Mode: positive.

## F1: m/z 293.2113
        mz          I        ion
   81.0701         24    C6H9+
   91.0545          7    C7H7+
   93.0699         20    C7H9+
   95.0856         16 C7H11+ (loss of C11H18O3)
   97.0647         13 C6H9O+ (loss of C12H20O2)
   97.1011          7 C7H13+ (loss of C11H16O3)
  105.0698         19 C8H9+ (loss of C10H20O3)
  107.0856         39 C8H11+ (loss of C10H18O3)
  109.1011          6 C8H13+ (loss of C10H16O3)
  119.0856         19 C9H11+ (loss of C9H18O3)
  121.1013         12 C9H13+ (loss of C9H16O3)
  131.0854          6 C10H11+ (loss of C8H18O3)
  133.1011         21 C10H13+ (loss of C8H16O3)
  145.1012         13 C11H13+ (loss of C7H16O3)
  147.1167         16 C11H15+ (loss of C7H14O3)
  149.0953         10 C10H13O+ (loss of C8H16O2)
  159.1168         13 C12H15+ (loss of C6H14O3)
  163.1124          7 C11H15O+ (loss of C7H14O2)
  173.1329          6 C13H17+ (loss of C5H12O3)
  257.1900         18 C18H25O+ (loss of 2 H2O)
  275.2005        100 C18H27O2+ (loss of H2O)
  293.2092         14 precursor
-> Ion formula C18H29O3+; adduct and structure open. Eluted at 3.6 min.

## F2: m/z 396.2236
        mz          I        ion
   81.0337         16   C5H5O+
   85.0286         96  C4H5O2+
   87.0078         35  C3H3O3+
   97.0285         38  C5H5O2+
   99.0441         17  C5H7O2+
  105.0183         85  C3H5O4+
  108.0445          3
  109.0285         34  C6H5O2+
  115.0391          1
  117.0181          1
  126.0551          1
  127.0390        100  C6H7O3+
  129.0183          3
  145.0496         33  C6H9O4+
  147.0289          2
  159.0289         17  C6H7O5+
  189.0393          3
  213.0394          3
  231.0502         28
  249.0601          5
-> C17H34NO9+; most likely C17H30O9 as [M+NH4]+. No structure assigned. Class: Fatty Acyls. Eluted at 3.6 min.
Ranked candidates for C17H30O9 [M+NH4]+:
  CCCCCCCCOC1OC(COC(=O)CC(=O)O)C(O)C(O)C1O (in silico) (0.17)
  none of these (0.83)

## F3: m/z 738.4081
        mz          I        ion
   95.0491         23   C6H7O+
   95.0856          7   C7H11+
   97.0648         21   C6H9O+
  107.0857          8   C8H11+
  111.0803         13  C7H11O+
  123.0804          8  C8H11O+
  135.0806          7  C9H11O+
  145.1013          9  C11H13+
  147.1169         11  C11H15+
  151.1116          7 C10H15O+
  159.1168          9  C12H15+
  161.0961         17 C11H13O+
  171.1166          8  C13H15+
  175.1119         10 C12H15O+
  189.1272         20 C13H17O+
  199.1479          8  C15H19+
  241.1592         10 C17H21O+
  265.1946          8  C20H25+
  445.2738          8
  463.2841         36
  481.2952        100 C30H41O5+
  499.3062         18
-> Formula C38H56O13, ion [M+NH4]+. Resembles Cucurbitacin B 2-O-beta-D-glucoside (CC(=O)OC(C)(C)C=CC(=O)C(C)(O)C1C(O)CC2(C)C3CC=C4C(CC(OC5OC(CO)C(O)C(O)C5O)C(=O)C4(C)C)C3(C)C(=O)CC12C) but not peak for peak; possibly an isomer. Eluted at 3.7 min.

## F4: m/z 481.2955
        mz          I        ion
   95.0492         70   C6H7O+
   95.0862          6   C7H11+
   97.0649         15   C6H9O+
  111.0801         11  C7H11O+
  123.0807          6  C8H11O+
  133.1020          6  C10H13+
  147.1172         12  C11H15+
  187.1119          8 C13H15O+
  189.1277         29 C13H17O+
  215.1415          7
  223.1488          7  C17H19+
  265.1942          8  C20H25+
  344.0997          7
  356.7061          7
  372.1318         10
  439.0445          8
  463.2850         24 C30H39O4+ (loss of H2O)
  481.2939        100 precursor
-> Ion formula C30H41O5+; adduct and structure open. Eluted at 3.7 min.

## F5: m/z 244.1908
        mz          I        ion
   81.0700          9 C6H9+ (loss of C7H17NO3)
   83.0857          7 C6H11+ (loss of C7H15NO3)
   93.0699          3
   95.0855          6 C7H11+ (loss of C6H15NO3)
   97.0647          3
   97.1012          6 C7H13+ (loss of C6H13NO3)
  107.0856          7 C8H11+ (loss of C5H15NO3)
  109.1011          2
  111.0805          2
  114.0914          3
  121.1012          5 C9H13+ (loss of C4H13NO3)
  124.1120          2
  125.0963          2
  138.1277          2
  163.1482         16 C12H19+ (loss of CH7NO3)
  173.1325          5 C13H17+ (loss of H9NO3)
  180.1748         34 C12H22N+ (loss of CH2O2 + H2O)
  181.1592          6 C12H21O+ (loss of CH5NO2)
  190.1588          2
  198.1853          5 C12H24NO+ (loss of CH2O2)
  208.1694         10 C13H22NO+ (loss of 2 H2O)
  226.1804        100 C13H24NO2+ (loss of H2O)
-> C13H26NO3+; most likely C13H25NO3 as [M+H]+. No structure assigned. Class: Fatty Acyls. Eluted at 3.7 min.
Ranked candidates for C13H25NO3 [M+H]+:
  13-amino-13-oxotridecanoic acid, NC(=O)CCCCCCCCCCCC(=O)O (in silico) (0.21)
  none of these (0.79)

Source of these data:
Organism: Cucumis melo
Mass spectrometer: q-exactive
Material: leaf
Time: 45 days plant
Treatment: seed bacterization with Bacillus subtilis 3610
Title: Bacterized plants 2 - control and 3610
